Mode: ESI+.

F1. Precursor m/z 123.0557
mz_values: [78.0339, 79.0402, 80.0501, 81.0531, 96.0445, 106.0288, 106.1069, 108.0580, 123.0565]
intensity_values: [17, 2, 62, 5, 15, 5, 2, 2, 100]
assignment: ["C5H4N+ loss of CH3NO", null, "C5H6N+ loss of HNCO", null, "C5H6NO+ loss of HCN", "C6H4NO+ loss of NH3", null, null, "precursor"]
Annotation: Nicotinamide, NC(=O)c1cccnc1; C6H6N2O, [M+H]+. No standard was run. Likely class: Pyridines and derivatives. (p = 0.91). Eluted at 1.1 min.
Structure candidates for C6H6N2O [M+H]+, most likely first: Nicotinamide, NC(=O)c1cccnc1, p=0.91 | something else, p=0.09

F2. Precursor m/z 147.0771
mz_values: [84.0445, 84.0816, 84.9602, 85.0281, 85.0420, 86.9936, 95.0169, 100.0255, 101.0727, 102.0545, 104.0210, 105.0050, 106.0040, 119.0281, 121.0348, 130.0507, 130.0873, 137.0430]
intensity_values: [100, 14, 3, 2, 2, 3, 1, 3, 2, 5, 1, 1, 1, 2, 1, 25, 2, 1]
assignment: ["C4H6NO+ loss of CH5NO2", null, null, "C4H5O2+ loss of CH6N2O", null, null, null, null, null, "C4H8NO2+ loss of CH3NO", null, null, null, null, null, "C5H8NO3+ loss of NH3", null, null]
Annotation: Glutamine, C5H10N2O3, [M+H]+, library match (level 2). SMILES N=C(O)CCC(N)C(=O)O. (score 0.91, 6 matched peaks). Eluted at 0.4 min.

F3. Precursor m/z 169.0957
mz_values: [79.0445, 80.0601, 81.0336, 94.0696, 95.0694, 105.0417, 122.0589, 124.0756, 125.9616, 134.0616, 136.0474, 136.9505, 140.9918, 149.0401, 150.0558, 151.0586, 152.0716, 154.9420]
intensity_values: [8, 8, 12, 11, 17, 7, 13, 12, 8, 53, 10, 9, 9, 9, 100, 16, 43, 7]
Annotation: Not annotated. Eluted at 0.4 min.

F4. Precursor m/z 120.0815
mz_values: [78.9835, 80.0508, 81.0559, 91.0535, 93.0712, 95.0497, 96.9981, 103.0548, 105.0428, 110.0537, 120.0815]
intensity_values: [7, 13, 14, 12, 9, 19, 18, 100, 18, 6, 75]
assignment: [null, null, null, "C7H7+ loss of CH3N", null, null, null, "C8H7+ loss of NH3", null, null, "precursor"]
Annotation: Ion formula C8H10N+; adduct and structure open. Possibly formed in the source. (p = 0.99). Eluted at 1.0 min.

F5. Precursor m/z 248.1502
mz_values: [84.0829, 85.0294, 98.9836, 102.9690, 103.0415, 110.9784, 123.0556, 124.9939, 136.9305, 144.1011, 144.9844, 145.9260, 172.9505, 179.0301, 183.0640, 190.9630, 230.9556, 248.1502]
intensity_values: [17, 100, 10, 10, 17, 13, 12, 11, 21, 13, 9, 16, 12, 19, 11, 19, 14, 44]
assignment: [null, "C4H5O2+", null, null, "C7H5N+•", null, null, null, null, "C7H14NO2+", null, null, null, null, null, null, null, "precursor"]
Annotation: acylcarnitine; CAR 4:0;O; C11H21NO5; [M+H]+. Eluted at 0.5 min.

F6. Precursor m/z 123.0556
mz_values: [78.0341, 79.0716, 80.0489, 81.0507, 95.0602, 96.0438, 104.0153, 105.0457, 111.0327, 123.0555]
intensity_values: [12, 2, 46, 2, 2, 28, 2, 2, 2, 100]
assignment: ["C5H4N+ loss of CH3NO", null, "C5H6N+ loss of HNCO", null, null, "C5H6NO+ loss of HCN", null, "C6H5N2+ loss of H2O", null, "precursor"]
Annotation: Nicotinamide, NC(=O)c1cccnc1; C6H6N2O, [M+H]+. No standard was run. Likely class: Pyridines and derivatives. (p = 0.90). Eluted at 1.0 min.
Structure candidates for C6H6N2O [M+H]+, most likely first: Nicotinamide, NC(=O)c1cccnc1, p=0.90 | something else, p=0.10

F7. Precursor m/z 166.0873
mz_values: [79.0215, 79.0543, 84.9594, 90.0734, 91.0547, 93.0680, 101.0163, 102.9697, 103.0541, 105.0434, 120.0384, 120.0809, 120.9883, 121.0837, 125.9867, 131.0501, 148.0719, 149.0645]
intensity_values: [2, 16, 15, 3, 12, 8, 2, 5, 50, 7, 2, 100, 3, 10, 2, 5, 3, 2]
assignment: [null, "C6H7+ from *c1ccccc1", null, null, "C7H7+ benzyl/tropylium", null, null, null, "C8H7+ loss of CH5NO2", null, null, "C8H10N+ phenylalanine immonium", null, null, null, null, null, null]
Annotation: [M+H]+, C9H11NO2, NC(Cc1ccccc1)C(=O)O, Phenylalanine [level 2]. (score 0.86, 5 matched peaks). Eluted at 0.9 min.

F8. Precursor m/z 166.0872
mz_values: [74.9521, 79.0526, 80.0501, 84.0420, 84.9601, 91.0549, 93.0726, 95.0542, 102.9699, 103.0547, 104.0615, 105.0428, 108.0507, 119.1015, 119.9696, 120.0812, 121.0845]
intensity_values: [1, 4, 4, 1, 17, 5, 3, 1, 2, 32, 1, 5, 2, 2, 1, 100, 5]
assignment: [null, null, null, null, null, "C7H7+ benzyl/tropylium", null, null, null, "C8H7+ loss of CH5NO2", null, null, null, null, null, "C8H10N+ phenylalanine immonium", null]
Annotation: Neutral formula C9H11NO2 ([M+H]+); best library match Phenylalanine, SMILES NC(Cc1ccccc1)C(=O)O. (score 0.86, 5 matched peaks). Eluted at 1.0 min.

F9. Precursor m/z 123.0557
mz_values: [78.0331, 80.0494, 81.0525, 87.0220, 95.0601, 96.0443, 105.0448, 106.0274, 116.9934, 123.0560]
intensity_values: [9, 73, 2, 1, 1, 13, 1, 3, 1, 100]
assignment: ["C5H4N+ loss of CH3NO", "C5H6N+ loss of HNCO", null, null, null, "C5H6NO+ loss of HCN", null, null, null, "precursor"]
Annotation: Nicotinamide, NC(=O)c1cccnc1; C6H6N2O, [M+H]+. No standard was run. Likely class: Pyridines and derivatives. (p = 0.91). Eluted at 0.3 min.
Structure candidates for C6H6N2O [M+H]+, most likely first: Nicotinamide, NC(=O)c1cccnc1, p=0.91 | something else, p=0.09

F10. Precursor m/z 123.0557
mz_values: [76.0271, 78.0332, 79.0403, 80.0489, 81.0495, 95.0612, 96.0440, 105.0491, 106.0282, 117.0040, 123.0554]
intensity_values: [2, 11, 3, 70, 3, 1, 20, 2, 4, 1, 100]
assignment: [null, "C5H4N+ loss of CH3NO", null, "C5H6N+ loss of HNCO", null, null, "C5H6NO+ loss of HCN", null, "C6H4NO+ loss of NH3", null, "precursor"]
Annotation: Nicotinamide, NC(=O)c1cccnc1; C6H6N2O, [M+H]+. No standard was run. Likely class: Pyridines and derivatives. (p = 0.91). Eluted at 0.9 min.
Structure candidates for C6H6N2O [M+H]+, most likely first: Nicotinamide, NC(=O)c1cccnc1, p=0.91 | something else, p=0.09

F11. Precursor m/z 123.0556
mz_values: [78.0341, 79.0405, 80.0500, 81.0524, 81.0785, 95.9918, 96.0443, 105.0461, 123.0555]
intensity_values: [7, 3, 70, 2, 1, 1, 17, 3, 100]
assignment: ["C5H4N+ loss of CH3NO", null, "C5H6N+ loss of HNCO", null, null, null, "C5H6NO+ loss of HCN", null, "precursor"]
Annotation: Nicotinamide, NC(=O)c1cccnc1; C6H6N2O, [M+H]+. No standard was run. Likely class: Pyridines and derivatives. (p = 0.90). Eluted at 0.9 min.
Structure candidates for C6H6N2O [M+H]+, most likely first: Nicotinamide, NC(=O)c1cccnc1, p=0.90 | something else, p=0.10

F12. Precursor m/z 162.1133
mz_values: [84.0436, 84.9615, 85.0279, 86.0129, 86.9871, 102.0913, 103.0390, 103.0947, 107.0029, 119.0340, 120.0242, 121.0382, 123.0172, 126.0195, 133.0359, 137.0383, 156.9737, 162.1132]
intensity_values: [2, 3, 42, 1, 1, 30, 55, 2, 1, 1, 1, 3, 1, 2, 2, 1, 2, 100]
assignment: ["C4H6NO+ loss of C3H10O2", null, "C4H5O2+ loss of C3H11NO", null, null, "C5H12NO+ loss of C2H4O2", "C4H7O3+ loss of C3H9N", null, null, null, null, null, null, null, null, null, null, "precursor"]
Annotation: Ion formula C7H16NO3+; adduct and structure open. Likely class: Organonitrogen compounds. (p = 1.00). Eluted at 0.4 min.

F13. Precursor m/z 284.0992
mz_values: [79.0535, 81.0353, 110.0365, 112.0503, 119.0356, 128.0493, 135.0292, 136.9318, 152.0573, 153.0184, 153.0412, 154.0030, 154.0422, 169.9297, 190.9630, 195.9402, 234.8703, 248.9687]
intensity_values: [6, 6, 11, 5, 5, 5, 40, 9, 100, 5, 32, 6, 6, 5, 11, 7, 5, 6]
assignment: ["C6H7+", null, "C6H6O2+•", "C4H6N3O+", "C5H3N4+", null, null, null, "C5H6N5O+", "C7H5O4+", "C5H5N4O2+", null, null, null, null, null, null, null]
Annotation: Ion C10H14N5O5+, likely [M+H]+ of C10H13N5O5; structure open. Likely class: Purine nucleosides. (p = 0.92). Eluted at 0.6 min.
Structure candidates for C10H13N5O5 [M+H]+, most likely first: Guanosine, Nc1nc2c(ncn2C2OC(CO)C(O)C2O)c(=O)[nH]1, p=0.40 | something else, p=0.60

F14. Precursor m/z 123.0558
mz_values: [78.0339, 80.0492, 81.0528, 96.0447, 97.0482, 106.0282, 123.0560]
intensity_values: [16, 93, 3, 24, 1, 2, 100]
assignment: ["C5H4N+ loss of CH3NO", "C5H6N+ loss of HNCO", null, "C5H6NO+ loss of HCN", null, null, "precursor"]
Annotation: Nicotinamide, NC(=O)c1cccnc1; C6H6N2O, [M+H]+. No standard was run. Likely class: Pyridines and derivatives. (p = 0.91). Eluted at 0.4 min.
Structure candidates for C6H6N2O [M+H]+, most likely first: Nicotinamide, NC(=O)c1cccnc1, p=0.91 | something else, p=0.09

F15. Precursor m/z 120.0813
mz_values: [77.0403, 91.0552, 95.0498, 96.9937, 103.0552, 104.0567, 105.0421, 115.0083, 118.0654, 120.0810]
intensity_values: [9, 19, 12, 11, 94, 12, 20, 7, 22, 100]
assignment: [null, "C7H7+ loss of CH3N", null, null, "C8H7+ loss of NH3", null, null, null, null, "precursor"]
Annotation: Ion formula C8H10N+; adduct and structure open. Possibly formed in the source. (p = 1.00). Eluted at 1.0 min.

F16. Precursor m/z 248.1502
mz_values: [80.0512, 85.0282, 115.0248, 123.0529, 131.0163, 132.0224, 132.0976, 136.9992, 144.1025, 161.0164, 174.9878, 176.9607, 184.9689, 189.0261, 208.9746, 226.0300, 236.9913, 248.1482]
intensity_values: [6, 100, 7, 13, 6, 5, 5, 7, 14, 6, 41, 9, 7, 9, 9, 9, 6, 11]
assignment: [null, "C4H5O2+", null, null, null, null, null, null, "C7H14NO2+", null, null, null, null, null, null, null, null, "precursor"]
Annotation: Lipid: CAR 4:0;O (C11H21NO5, [M+H]+). Eluted at 0.4 min.

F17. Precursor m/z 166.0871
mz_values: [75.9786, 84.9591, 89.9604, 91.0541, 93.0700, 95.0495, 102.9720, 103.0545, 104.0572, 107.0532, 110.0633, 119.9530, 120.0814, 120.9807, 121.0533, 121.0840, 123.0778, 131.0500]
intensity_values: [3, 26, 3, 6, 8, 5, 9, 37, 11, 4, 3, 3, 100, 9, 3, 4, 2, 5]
assignment: [null, null, null, "C7H7+ benzyl/tropylium", "C7H9+ from *Cc1ccccc1", "C6H7O+ loss of C3H5NO", null, "C8H7+ loss of CH5NO2", null, null, null, null, "C8H10N+ phenylalanine immonium", null, null, null, null, "C9H7O+ loss of H2O + NH3"]
Annotation: Phenylalanine, NC(Cc1ccccc1)C(=O)O; C9H11NO2, [M+H]+. No standard was run. Likely class: Carboxylic acids and derivatives. (p = 0.91). Eluted at 0.6 min.
Structure candidates for C9H11NO2 [M+H]+, most likely first: Phenylalanine, NC(Cc1ccccc1)C(=O)O, p=0.91 | something else, p=0.09

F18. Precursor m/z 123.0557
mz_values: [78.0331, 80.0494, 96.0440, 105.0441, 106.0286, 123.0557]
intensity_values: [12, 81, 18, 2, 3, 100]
assignment: ["C5H4N+ loss of CH3NO", "C5H6N+ loss of HNCO", "C5H6NO+ loss of HCN", null, null, "precursor"]
Annotation: Nicotinamide, NC(=O)c1cccnc1; C6H6N2O, [M+H]+. No standard was run. Likely class: Pyridines and derivatives. (p = 0.90). Eluted at 0.4 min.
Structure candidates for C6H6N2O [M+H]+, most likely first: Nicotinamide, NC(=O)c1cccnc1, p=0.90 | something else, p=0.10

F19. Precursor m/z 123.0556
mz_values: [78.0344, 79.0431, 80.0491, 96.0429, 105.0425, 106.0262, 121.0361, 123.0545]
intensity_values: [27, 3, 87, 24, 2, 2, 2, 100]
assignment: ["C5H4N+ loss of CH3NO", null, "C5H6N+ loss of HNCO", null, null, null, null, "precursor"]
Annotation: Nicotinamide, NC(=O)c1cccnc1; C6H6N2O, [M+H]+. No standard was run. (p = 0.91). Eluted at 0.9 min.
Structure candidates for C6H6N2O [M+H]+, most likely first: Nicotinamide, NC(=O)c1cccnc1, p=0.91 | something else, p=0.09

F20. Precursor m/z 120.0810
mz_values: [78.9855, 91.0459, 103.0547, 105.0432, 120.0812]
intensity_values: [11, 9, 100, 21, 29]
assignment: [null, null, "C8H7+ loss of NH3", null, "precursor"]
Annotation: Ion formula C8H10N+; adduct and structure open. Possibly formed in the source. (p = 0.97). Eluted at 1.0 min.

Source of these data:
Source: Mus musculus
Instrument: maXis
Study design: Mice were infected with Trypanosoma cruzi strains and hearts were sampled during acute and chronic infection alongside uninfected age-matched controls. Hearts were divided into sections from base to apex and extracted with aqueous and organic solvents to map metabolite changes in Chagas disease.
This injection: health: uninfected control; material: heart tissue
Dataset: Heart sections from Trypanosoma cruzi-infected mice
